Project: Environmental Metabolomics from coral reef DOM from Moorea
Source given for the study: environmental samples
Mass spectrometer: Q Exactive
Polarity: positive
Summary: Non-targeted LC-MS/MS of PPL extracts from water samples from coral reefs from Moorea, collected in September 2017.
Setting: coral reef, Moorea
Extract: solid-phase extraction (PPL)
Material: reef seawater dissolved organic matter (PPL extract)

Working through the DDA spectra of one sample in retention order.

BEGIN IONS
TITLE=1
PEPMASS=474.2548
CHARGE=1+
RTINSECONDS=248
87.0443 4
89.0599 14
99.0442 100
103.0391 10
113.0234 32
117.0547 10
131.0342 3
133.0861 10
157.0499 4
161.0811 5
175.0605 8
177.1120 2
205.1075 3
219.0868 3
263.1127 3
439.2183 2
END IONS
Likely formula C19H36O12 ([M+NH4]+, ion C19H40NO12+).
Fragment ions: 175.0605 C7H11O5+; 161.0811 C7H13O4+; 117.0547 C5H9O3+; 113.0234 C5H5O3+; 103.0391 C4H7O3+; 99.0442 C5H7O2+; 89.0599 C4H9O2+

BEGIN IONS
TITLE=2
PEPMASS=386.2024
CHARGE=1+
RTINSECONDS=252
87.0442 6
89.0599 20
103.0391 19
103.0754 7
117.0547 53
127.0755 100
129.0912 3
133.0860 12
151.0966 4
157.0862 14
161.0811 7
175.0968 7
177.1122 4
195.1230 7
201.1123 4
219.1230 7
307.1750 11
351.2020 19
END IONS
Ion formula probably C15H32NO10+.
Fragment ions: 307.1750 C14H27O7+ (loss of CH5NO3); 219.1230 C10H19O5+ (loss of C5H13NO5); 201.1123 C10H17O4+ (loss of C5H15NO6); 195.1230 C8H19O5+ (loss of C7H13NO5); 175.0968 C8H15O4+; 161.0811 C7H13O4+; 157.0862 C8H13O3+; 127.0755 C7H11O2+; 117.0547 C5H9O3+; 103.0754 C5H11O2+; 103.0391 C4H7O3+; 89.0599 C4H9O2+; 87.0442 C4H7O2+

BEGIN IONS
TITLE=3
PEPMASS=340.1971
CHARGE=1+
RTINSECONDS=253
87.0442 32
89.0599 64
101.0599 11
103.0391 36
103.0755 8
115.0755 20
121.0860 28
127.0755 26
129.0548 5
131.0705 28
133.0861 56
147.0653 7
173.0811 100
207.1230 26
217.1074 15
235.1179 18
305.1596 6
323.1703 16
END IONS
Likely formula C14H26O8 ([M+NH4]+, ion C14H30NO8+).
Fragment ions: 323.1703 C14H27O8+ (loss of NH3); 305.1596 C14H25O7+ (loss of H2O + NH3); 235.1179 C10H19O6+ (loss of C4H11NO2); 207.1230 C9H19O5+ (loss of C5H11NO3); 173.0811 C8H13O4+ (loss of C6H17NO4); 147.0653 C6H11O4+ (loss of C8H19NO4); 131.0705 C6H11O3+; 129.0548 C6H9O3+; 127.0755 C7H11O2+; 121.0860 C5H13O3+; 115.0755 C6H11O2+; 103.0755 C5H11O2+; 103.0391 C4H7O3+; 101.0599 C5H9O2+; 89.0599 C4H9O2+; 87.0442 C4H7O2+

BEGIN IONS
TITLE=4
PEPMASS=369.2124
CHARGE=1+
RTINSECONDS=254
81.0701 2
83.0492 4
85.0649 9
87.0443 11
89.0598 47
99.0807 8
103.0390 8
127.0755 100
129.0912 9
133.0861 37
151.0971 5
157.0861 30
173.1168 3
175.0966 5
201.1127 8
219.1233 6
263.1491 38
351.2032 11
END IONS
Likely formula C16H32O9 ([M+H]+, ion C16H33O9+).
Fragment ions: 263.1491 C12H23O6+ (loss of C4H10O3); 219.1233 C10H19O5+ (loss of C6H14O4); 201.1127 C10H17O4+ (loss of C6H16O5); 175.0966 C8H15O4+ (loss of C8H18O5); 157.0861 C8H13O3+; 151.0971 C6H15O4+; 129.0912 C7H13O2+; 127.0755 C7H11O2+; 103.0390 C4H7O3+; 99.0807 C6H11O+; 89.0598 C4H9O2+; 87.0443 C4H7O2+; 85.0649 C5H9O+; 83.0492 C5H7O+

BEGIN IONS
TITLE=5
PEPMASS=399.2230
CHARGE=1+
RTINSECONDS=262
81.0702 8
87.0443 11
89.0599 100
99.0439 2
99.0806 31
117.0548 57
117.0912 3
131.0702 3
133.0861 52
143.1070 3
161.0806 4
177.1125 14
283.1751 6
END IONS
Likely formula C17H34O10 ([M+H]+, ion C17H35O10+).
Fragment ions: 283.1751 C12H27O7+ (loss of C5H8O3); 161.0806 C7H13O4+; 117.0548 C5H9O3+; 99.0806 C6H11O+; 89.0599 C4H9O2+; 87.0443 C4H7O2+; 81.0702 C6H9+
Candidates for C17H34O10 [M+H]+, with the chance of each: O=COCCOCCOCCOCCOCCOCCOCCOCCO (in silico): 0.18; O=C(O)CCOCCOCCOCCOCCOCCOCCOCCO: 0.09; none of these: 0.73

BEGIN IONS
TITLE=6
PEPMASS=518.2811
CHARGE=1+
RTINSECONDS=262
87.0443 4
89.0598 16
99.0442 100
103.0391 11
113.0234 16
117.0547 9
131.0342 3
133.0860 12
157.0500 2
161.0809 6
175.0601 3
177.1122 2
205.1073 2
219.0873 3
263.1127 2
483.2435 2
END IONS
Likely formula C21H40O13 ([M+NH4]+, ion C21H44NO13+). Class: Carboxylic acids and derivatives.
Fragment ions: 161.0809 C7H13O4+; 117.0547 C5H9O3+; 113.0234 C5H5O3+; 103.0391 C4H7O3+; 99.0442 C5H7O2+; 89.0598 C4H9O2+; 87.0443 C4H7O2+

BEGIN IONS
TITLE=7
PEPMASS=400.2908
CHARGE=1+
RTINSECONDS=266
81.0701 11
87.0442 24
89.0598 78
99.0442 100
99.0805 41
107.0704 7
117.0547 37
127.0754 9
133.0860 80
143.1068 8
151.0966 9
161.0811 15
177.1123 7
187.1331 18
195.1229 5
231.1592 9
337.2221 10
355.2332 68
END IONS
Likely formula C18H38O8 ([M+NH4]+, ion C18H42NO8+). Class: Organooxygen compounds.
Fragment ions: 355.2332 C16H35O8+ (loss of C2H7N); 337.2221 C16H33O7+ (loss of C2H9NO); 195.1229 C8H19O5+; 187.1331 C10H19O3+; 161.0811 C7H13O4+; 151.0966 C6H15O4+; 143.1068 C8H15O2+; 127.0754 C7H11O2+; 117.0547 C5H9O3+; 107.0704 C4H11O3+; 99.0805 C6H11O+; 99.0442 C5H7O2+; 89.0598 C4H9O2+; 87.0442 C4H7O2+; 81.0701 C6H9+

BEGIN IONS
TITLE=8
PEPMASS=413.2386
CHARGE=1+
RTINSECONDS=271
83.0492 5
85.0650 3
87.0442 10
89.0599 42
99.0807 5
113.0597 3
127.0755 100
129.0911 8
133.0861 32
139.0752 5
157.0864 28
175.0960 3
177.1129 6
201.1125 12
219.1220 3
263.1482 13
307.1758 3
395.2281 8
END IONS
Likely formula C18H36O10 ([M+H]+, ion C18H37O10+).
Fragment ions: 395.2281 C18H35O9+ (loss of H2O); 263.1482 C12H23O6+ (loss of C6H14O4); 201.1125 C10H17O4+; 157.0864 C8H13O3+; 139.0752 C8H11O2+; 129.0911 C7H13O2+; 127.0755 C7H11O2+; 99.0807 C6H11O+; 89.0599 C4H9O2+; 87.0442 C4H7O2+; 83.0492 C5H7O+

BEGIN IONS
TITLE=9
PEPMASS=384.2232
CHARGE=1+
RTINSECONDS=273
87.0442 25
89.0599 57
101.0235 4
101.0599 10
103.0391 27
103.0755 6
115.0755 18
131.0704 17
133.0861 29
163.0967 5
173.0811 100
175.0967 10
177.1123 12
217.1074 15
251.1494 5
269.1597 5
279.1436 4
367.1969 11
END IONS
Likely formula C16H30O9 ([M+NH4]+, ion C16H34NO9+).
Fragment ions: 367.1969 C16H31O9+ (loss of NH3); 269.1597 C11H25O7+ (loss of C5H9NO2); 251.1494 C11H23O6+ (loss of C5H11NO3); 175.0967 C8H15O4+; 173.0811 C8H13O4+; 163.0967 C7H15O4+; 131.0704 C6H11O3+; 115.0755 C6H11O2+; 103.0755 C5H11O2+; 103.0391 C4H7O3+; 101.0599 C5H9O2+; 101.0235 C4H5O3+; 89.0599 C4H9O2+; 87.0442 C4H7O2+

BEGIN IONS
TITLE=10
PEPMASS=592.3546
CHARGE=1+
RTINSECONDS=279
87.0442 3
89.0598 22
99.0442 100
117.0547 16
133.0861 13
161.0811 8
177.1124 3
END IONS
Likely formula C25H50O14 ([M+NH4]+, ion C25H54NO14+).
Fragment ions: 161.0811 C7H13O4+; 117.0547 C5H9O3+; 99.0442 C5H7O2+; 89.0598 C4H9O2+
Candidates for C25H50O14 [M+NH4]+, with the chance of each: O=C(O)CCOCCOCCOCCOCCOCCOCCOCCOCCOCCOCCOCCO: 0.09; COC(=O)COCCOCCOCCOCCOCCOCCOCCOCCOCCOCCOCCO: 0.04; O=C(CCOCCOCCOCCOCCOCCOCCO)OCCOCCOCCOCCOCCO (in silico): 0.03; none of these: 0.84

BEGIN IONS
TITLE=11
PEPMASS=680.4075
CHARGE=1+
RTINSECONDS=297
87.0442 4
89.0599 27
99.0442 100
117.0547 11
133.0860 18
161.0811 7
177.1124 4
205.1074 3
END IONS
Likely formula C29H58O16 ([M+NH4]+, ion C29H62NO16+).
Fragment ions: 161.0811 C7H13O4+; 117.0547 C5H9O3+; 99.0442 C5H7O2+; 89.0599 C4H9O2+; 87.0442 C4H7O2+
Candidates for C29H58O16 [M+NH4]+, with the chance of each: O=C(O)CCOCCOCCOCCOCCOCCOCCOCCOCCOCCOCCOCCOCCOCCO: 0.23; O=C(CCOCCOCCOCCOCCOCCOCCOCCO)OCCOCCOCCOCCOCCOCCO (in silico): 0.04; COC(=O)COCCOCCOCCOCCOCCOCCOCCOCCOCCOCCOCCOCCOCCO: 0.04; O=C(CCOCCOCCOCCOCCOCCOCCOCCOCCOCCOCCOCCOCCO)OCCO (in silico): 0.03; none of these: 0.66

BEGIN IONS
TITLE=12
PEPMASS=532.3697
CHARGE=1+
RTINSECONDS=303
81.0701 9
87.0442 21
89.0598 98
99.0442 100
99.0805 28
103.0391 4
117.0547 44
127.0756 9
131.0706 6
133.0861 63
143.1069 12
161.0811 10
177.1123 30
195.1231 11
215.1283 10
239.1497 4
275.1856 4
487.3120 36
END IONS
Likely formula C24H50O11 ([M+NH4]+, ion C24H54NO11+). Class: Organooxygen compounds.
Fragment ions: 487.3120 C22H47O11+ (loss of C2H7N); 275.1856 C14H27O5+; 239.1497 C10H23O6+; 215.1283 C11H19O4+; 195.1231 C8H19O5+; 161.0811 C7H13O4+; 143.1069 C8H15O2+; 131.0706 C6H11O3+; 127.0756 C7H11O2+; 117.0547 C5H9O3+; 99.0805 C6H11O+; 99.0442 C5H7O2+; 89.0598 C4H9O2+; 87.0442 C4H7O2+; 81.0701 C6H9+
Candidates for C24H50O11 [M+NH4]+, with the chance of each: CCCCOCCOCCOCCOCCOCCOCCOCCOCCOCCOCCO: 0.10; CC(C)CC(O)COCCOCCOCCOCCOCCOCCOCCOCCOCCO: 0.04; none of these: 0.86

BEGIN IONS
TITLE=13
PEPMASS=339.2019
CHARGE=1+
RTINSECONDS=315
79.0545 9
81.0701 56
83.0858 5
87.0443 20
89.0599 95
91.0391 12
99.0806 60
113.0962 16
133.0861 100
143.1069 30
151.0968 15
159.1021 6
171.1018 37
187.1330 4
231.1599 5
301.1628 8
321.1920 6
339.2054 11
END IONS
Likely formula C15H30O8 ([M+H]+, ion C15H31O8+).
Fragment ions: 339.2054 C15H31O8+ precursor; 321.1920 C15H29O7+ (loss of H2O); 231.1599 C12H23O4+ (loss of C3H8O4); 187.1330 C10H19O3+ (loss of C5H12O5); 171.1018 C9H15O3+ (loss of C6H16O5); 159.1021 C8H15O3+ (loss of C7H16O5); 151.0968 C6H15O4+ (loss of C9H16O4); 143.1069 C8H15O2+ (loss of C7H16O6); 113.0962 C7H13O+; 99.0806 C6H11O+; 91.0391 C3H7O3+; 89.0599 C4H9O2+; 87.0443 C4H7O2+; 83.0858 C6H11+; 81.0701 C6H9+; 79.0545 C6H7+

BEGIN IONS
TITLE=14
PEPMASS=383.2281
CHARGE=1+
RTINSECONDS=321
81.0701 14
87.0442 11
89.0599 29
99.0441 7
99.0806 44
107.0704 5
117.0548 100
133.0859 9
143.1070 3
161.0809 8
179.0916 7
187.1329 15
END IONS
Ion formula probably C17H35O9+.
Fragment ions: 187.1329 C10H19O3+ (loss of C7H16O6); 179.0916 C7H15O5+; 161.0809 C7H13O4+; 117.0548 C5H9O3+; 107.0704 C4H11O3+; 99.0806 C6H11O+; 99.0441 C5H7O2+; 89.0599 C4H9O2+; 87.0442 C4H7O2+; 81.0701 C6H9+

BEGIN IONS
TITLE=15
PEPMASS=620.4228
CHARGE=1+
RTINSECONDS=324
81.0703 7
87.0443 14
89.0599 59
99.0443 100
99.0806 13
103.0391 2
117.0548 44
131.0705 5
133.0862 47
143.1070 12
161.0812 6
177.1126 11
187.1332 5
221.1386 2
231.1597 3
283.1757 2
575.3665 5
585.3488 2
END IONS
Likely formula C28H58O13 ([M+NH4]+, ion C28H62NO13+).
Fragment ions: 187.1332 C10H19O3+; 161.0812 C7H13O4+; 143.1070 C8H15O2+; 131.0705 C6H11O3+; 117.0548 C5H9O3+; 99.0806 C6H11O+; 99.0443 C5H7O2+; 89.0599 C4H9O2+; 87.0443 C4H7O2+; 81.0703 C6H9+
Candidates for C28H58O13 [M+NH4]+, with the chance of each: CCCCOCCOCCOCCOCCOCCOCCOCCOCCOCCOCCOCCOCCO: 0.10; OCCOCCOCCOCCOCCOCCCCOCCCCOCCOCCOCCOCCOCCO: 0.04; none of these: 0.86

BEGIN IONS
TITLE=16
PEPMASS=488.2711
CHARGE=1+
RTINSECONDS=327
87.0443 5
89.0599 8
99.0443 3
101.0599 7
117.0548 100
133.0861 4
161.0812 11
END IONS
Likely formula C20H38O12 ([M+NH4]+, ion C20H42NO12+).
Fragment ions: 161.0812 C7H13O4+; 117.0548 C5H9O3+; 101.0599 C5H9O2+; 89.0599 C4H9O2+; 87.0443 C4H7O2+
Candidates for C20H38O12 [M+NH4]+, with the chance of each: O=C(O)CCOCCOCCOCCOCCOCCOCCOCCOCCC(=O)O: 0.30; COC(=O)COCCOCCOCCOCCOCCOCCOCCOCC(=O)OC: 0.30; none of these: 0.40

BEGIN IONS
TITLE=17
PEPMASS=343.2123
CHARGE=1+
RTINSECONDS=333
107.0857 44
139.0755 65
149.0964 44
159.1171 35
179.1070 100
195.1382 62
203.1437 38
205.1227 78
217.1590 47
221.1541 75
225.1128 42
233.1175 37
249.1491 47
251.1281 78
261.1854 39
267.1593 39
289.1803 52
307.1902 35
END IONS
Likely formula C18H30O6 ([M+H]+, ion C18H31O6+).
Fragment ions: 307.1902 C18H27O4+ (loss of 2 H2O); 289.1803 C18H25O3+ (loss of 3 H2O); 267.1593 C15H23O4+ (loss of C3H8O2); 261.1854 C17H25O2+ (loss of CH6O4); 249.1491 C15H21O3+ (loss of C3H10O3); 225.1128 C12H17O4+ (loss of C6H14O2); 221.1541 C14H21O2+ (loss of C4H10O4); 217.1590 C15H21O+ (loss of C3H10O5); 195.1382 C12H19O2+ (loss of C6H12O4); 179.1070 C11H15O2+ (loss of C7H16O4); 159.1171 C12H15+ (loss of C6H16O6); 149.0964 C10H13O+ (loss of C8H18O5); 139.0755 C8H11O2+; 107.0857 C8H11+

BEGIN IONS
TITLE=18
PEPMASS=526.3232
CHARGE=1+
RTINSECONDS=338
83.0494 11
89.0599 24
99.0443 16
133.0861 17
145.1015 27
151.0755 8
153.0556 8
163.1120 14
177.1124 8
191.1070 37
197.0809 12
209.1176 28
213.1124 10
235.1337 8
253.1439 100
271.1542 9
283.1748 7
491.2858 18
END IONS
Likely formula C24H44O11 ([M+NH4]+, ion C24H48NO11+).
Fragment ions: 491.2858 C24H43O10+ (loss of H2O + NH3); 283.1748 C12H27O7+; 271.1542 C14H23O5+; 253.1439 C14H21O4+; 235.1337 C14H19O3+; 213.1124 C11H17O4+; 209.1176 C12H17O3+; 197.0809 C10H13O4+; 191.1070 C12H15O2+; 163.1120 C11H15O+; 153.0556 C8H9O3+; 151.0755 C9H11O2+; 145.1015 C11H13+; 99.0443 C5H7O2+; 89.0599 C4H9O2+; 83.0494 C5H7O+

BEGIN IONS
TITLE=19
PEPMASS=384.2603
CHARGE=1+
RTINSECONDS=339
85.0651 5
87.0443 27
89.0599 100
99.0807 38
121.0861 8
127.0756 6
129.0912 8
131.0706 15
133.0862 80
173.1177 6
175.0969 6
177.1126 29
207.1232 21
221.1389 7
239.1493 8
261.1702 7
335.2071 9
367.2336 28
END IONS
Likely formula C17H34O8 ([M+NH4]+, ion C17H38NO8+).
Fragment ions: 367.2336 C17H35O8+ (loss of NH3); 335.2071 C16H31O7+ (loss of CH7NO); 239.1493 C10H23O6+ (loss of C7H15NO2); 221.1389 C10H21O5+ (loss of C7H17NO3); 207.1232 C9H19O5+ (loss of C8H19NO3); 175.0969 C8H15O4+; 173.1177 C9H17O3+; 131.0706 C6H11O3+; 129.0912 C7H13O2+; 127.0756 C7H11O2+; 121.0861 C5H13O3+; 99.0807 C6H11O+; 89.0599 C4H9O2+; 87.0443 C4H7O2+; 85.0651 C5H9O+

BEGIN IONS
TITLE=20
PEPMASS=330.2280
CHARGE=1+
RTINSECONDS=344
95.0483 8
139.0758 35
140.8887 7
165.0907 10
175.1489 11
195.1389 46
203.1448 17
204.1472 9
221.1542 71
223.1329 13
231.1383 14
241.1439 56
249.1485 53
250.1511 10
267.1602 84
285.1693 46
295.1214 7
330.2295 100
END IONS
Likely formula C17H28O5 ([M+NH4]+, ion C17H32NO5+).
Fragment ions: 330.2295 C17H32NO5+ precursor; 285.1693 C15H25O5+ (loss of C2H7N); 267.1602 C15H23O4+ (loss of C2H9NO); 249.1485 C15H21O3+ (loss of C2H11NO2); 241.1439 C13H21O4+ (loss of C4H11NO); 231.1383 C15H19O2+ (loss of C2H13NO3); 221.1542 C14H21O2+ (loss of C3H11NO3); 195.1389 C12H19O2+ (loss of C5H13NO3); 175.1489 C13H19+ (loss of C4H13NO5); 165.0907 C10H13O2+ (loss of C7H19NO3); 139.0758 C8H11O2+ (loss of C9H21NO3); 95.0483 C6H7O+
